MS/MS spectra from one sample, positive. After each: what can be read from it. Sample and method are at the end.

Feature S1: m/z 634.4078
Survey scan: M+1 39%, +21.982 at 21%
184.073 100 C5H15NO4P+
493.388 46 C30H53O5+
616.396 7 C32H59NO8P+
634.404 23 C32H61NO9P+ (precursor)
Composition C32H61NO9P+; not identified further. (p = 0.98). RT = 306 s Collision energy 23.

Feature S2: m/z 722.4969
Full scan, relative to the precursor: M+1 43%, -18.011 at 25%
184.073 100 C5H15NO4P+
690.469 41 C36H69NO9P+
Composition C37H73NO10P+; not identified further. (p = 0.98). RT = 330 s Collision energy 23.

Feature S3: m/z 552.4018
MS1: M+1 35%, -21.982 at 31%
104.107 35 C5H14NO+
110.978 2
110.988 2
184.073 34 C5H15NO4P+
200.831 2
295.196 2
313.206 5
314.207 2
338.218 2
534.391 13 C28H57NO6P+
552.402 100 C28H59NO7P+ (precursor)
Lipid: LPC 20:0 (C28H58NO7P, [M+H]+). The spectrum gives chain length, not branching or attachment site. RT = 335 s Collision energy 23.

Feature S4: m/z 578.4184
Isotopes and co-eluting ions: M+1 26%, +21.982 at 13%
104.107 36 C5H14NO+
184.073 45 C5H15NO4P+
356.068 2
560.407 13 C30H59NO6P+
578.417 100 C30H61NO7P+ (precursor)
lysophosphatidylcholine; LPC 22:1; C30H60NO7P; [M+H]+. RT = 339 s Collision energy 23.

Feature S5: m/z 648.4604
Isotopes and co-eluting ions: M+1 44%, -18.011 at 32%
184.073 100 C5H15NO4P+
648.457 20 C34H67NO8P+ (precursor)
Lipid: PC 26:1 (C34H66NO8P, [M+H]+). RT = 352 s Collision energy 23.

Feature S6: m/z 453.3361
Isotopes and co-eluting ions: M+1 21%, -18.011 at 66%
341.210 5 C22H29O3+
397.274 97 C26H37O3+
453.335 100 C30H45O3+ (precursor)
Composition C30H45O3+; not identified further. (p = 0.99). RT = 353 s Collision energy 23.

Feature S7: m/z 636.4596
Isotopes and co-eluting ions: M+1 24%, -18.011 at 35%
184.073 100 C5H15NO4P+
636.459 15 C33H67NO8P+ (precursor)
Level 3: PC 25:0 | C33H66NO8P | [M+H]+. Sum composition; the individual chains are not resolved. RT = 357 s Collision energy 23.

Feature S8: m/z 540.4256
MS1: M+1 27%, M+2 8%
123.117 1 C9H15+
340.321 14 C21H42NO2+
540.425 100 C31H58NO6+ (precursor)
C31H58NO6+; most likely C31H57NO6 as [M+H]+. No structure assigned. (p = 0.91). RT = 360 s Collision energy 23.
Candidates for C31H57NO6 [M+H]+, with the chance of each: CCCCCCCCCCCCCCCC(=O)OCCN1C(C)(C)CC(OC(=O)CCC(=O)O)CC1(C)C (in silico) 0.22 | other 0.78

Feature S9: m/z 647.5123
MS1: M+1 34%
184.073 100 C5H15NO4P+
647.515 4 C35H72N2O6P+ (precursor)
Fragments are those of a sphingomyelin. Mass fits SM 30:1;O2, C35H71N2O6P, as [M+H]+. Only the total of carbons and double bonds is known. RT = 362 s Collision energy 23.

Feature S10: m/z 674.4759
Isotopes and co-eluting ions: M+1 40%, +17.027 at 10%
184.073 100 C5H15NO4P+
674.473 17 C36H69NO8P+ (precursor)
PC 28:2, C36H68NO8P, [M+H]+; phosphatidylcholine by its class-specific fragments. Sum composition; the individual chains are not resolved. RT = 362 s Collision energy 23.

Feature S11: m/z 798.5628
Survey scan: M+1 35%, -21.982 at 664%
86.097 7 C5H12N+
184.073 100
615.496 31
739.489 49 C39H73NaO9P+
780.554 11
798.562 77 C42H82NNaO9P+ (precursor)
Composition C42H82NNaO9P+; not identified further. Likely class: Glycerophospholipids. Another ion of the same compound would help confirm this. (p = 0.96). RT = 362 s Collision energy 23.

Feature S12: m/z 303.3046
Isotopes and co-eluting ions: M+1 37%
58.999 1
67.054 1 C5H7+
81.070 2 C6H9+
83.086 1 C6H11+
95.086 2 C7H11+
109.101 2 C8H13+
121.101 3 C9H13+
123.117 2 C9H15+
126.146 1
135.117 5 C10H15+
137.133 1 C10H17+
149.132 5 C11H17+
163.148 2 C12H19+
207.210 1 C15H27+
219.210 1 C16H27+
221.227 1 C16H29+
303.305 100 C22H39+ (precursor)
Composition C22H39+; not identified further. Possibly formed in the source. (p = 1.00). RT = 366 s Collision energy 23.

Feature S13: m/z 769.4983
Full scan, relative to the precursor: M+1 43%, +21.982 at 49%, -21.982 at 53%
120.966 10
184.073 9
311.258 12 C19H35O3+
339.290 12 C21H39O3+
361.272 5
431.217 97 C19H37NaO7P+
459.248 100 C21H41NaO7P+
769.498 32 C40H75NaO10P+ (precursor)
C40H75NaO10P+; most likely C40H75O10P as [M+Na]+. No structure assigned. (p = 0.91). RT = 369 s Collision energy 23.

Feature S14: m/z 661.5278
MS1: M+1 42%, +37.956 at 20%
184.073 100 C5H15NO4P+
SM 31:1;O2, C36H73N2O6P, [M+H]+; sphingomyelin by its class-specific fragments. Only the total of carbons and double bonds is known. RT = 371 s Collision energy 23.

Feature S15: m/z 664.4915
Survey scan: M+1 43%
184.073 100 C5H15NO4P+
664.492 19 C35H71NO8P+ (precursor)
C35H71NO8P+; most likely C35H70NO8P as [M+H]+. No structure assigned. (p = 0.97). RT = 374 s Collision energy 23.

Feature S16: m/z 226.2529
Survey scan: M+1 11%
69.070 1 C5H9+
83.085 2 C6H11+
97.101 1 C7H13+
226.253 100 C15H32N+ (precursor)
Composition C15H32N+; not identified further. (p = 1.00). RT = 375 s Collision energy 23.

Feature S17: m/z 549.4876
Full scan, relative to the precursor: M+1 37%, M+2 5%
69.070 1 C5H9+
71.085 2 C5H11+
81.070 2 C6H9+
83.085 2 C6H11+
85.101 1 C6H13+
95.085 3 C7H11+
97.101 2 C7H13+
109.101 2 C8H13+
111.117 1 C8H15+
121.101 2 C9H13+
123.117 1 C9H15+
135.117 2 C10H15+
193.991 1
219.211 1 C16H27+
237.221 4 C16H29O+
239.237 3 C16H31O+
506.981 1
549.487 100 C35H65O4+ (precursor)
Composition C35H65O4+; not identified further. (p = 1.00). RT = 376 s Collision energy 23.

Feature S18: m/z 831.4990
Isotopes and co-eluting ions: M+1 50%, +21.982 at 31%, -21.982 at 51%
184.073 23 C9H12O4+•
283.019 100 C6H13NaO9P+
355.069 9
549.488 21 C35H65O4+
571.470 10
831.500 58 C41H77NaO13P+ (precursor)
C41H77NaO13P+; most likely C41H77O13P as [M+Na]+. No structure assigned. Likely class: Glycerophospholipids. (p = 0.97). RT = 377 s Collision energy 23.

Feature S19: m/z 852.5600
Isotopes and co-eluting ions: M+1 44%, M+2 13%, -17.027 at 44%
90.003 7
174.137 7
184.073 100 C5H15NO4P+
286.991 6
303.177 6
368.038 7 C11H15NO11P+
431.485 7
651.199 7
793.529 8
834.599 25
Composition C43H83NO13P+; not identified further. Another ion of the same compound would help confirm this. (p = 0.93). RT = 379 s Collision energy 23.

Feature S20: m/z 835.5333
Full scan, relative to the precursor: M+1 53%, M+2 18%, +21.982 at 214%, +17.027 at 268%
184.073 29 C9H12O4+•
202.066 7
357.069 5
575.503 100 C37H67O4+
767.481 5
C43H80O13P+; most likely C43H79O13P as [M+H]+. No structure assigned. Likely class: Glycerophospholipids. (p = 0.96). RT = 380 s Collision energy 23.

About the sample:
Source: Homo sapiens
MS platform: Thermo Orbitrap Exploris 240
Preparation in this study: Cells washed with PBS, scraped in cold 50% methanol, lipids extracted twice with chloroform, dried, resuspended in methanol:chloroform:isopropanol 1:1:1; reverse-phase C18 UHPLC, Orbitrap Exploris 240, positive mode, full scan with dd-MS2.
Time: 24 hours post infection
Material: cultured fibroblast cells
Treatment: mock infection
Strain: HFF-hTERT fibroblasts
Project: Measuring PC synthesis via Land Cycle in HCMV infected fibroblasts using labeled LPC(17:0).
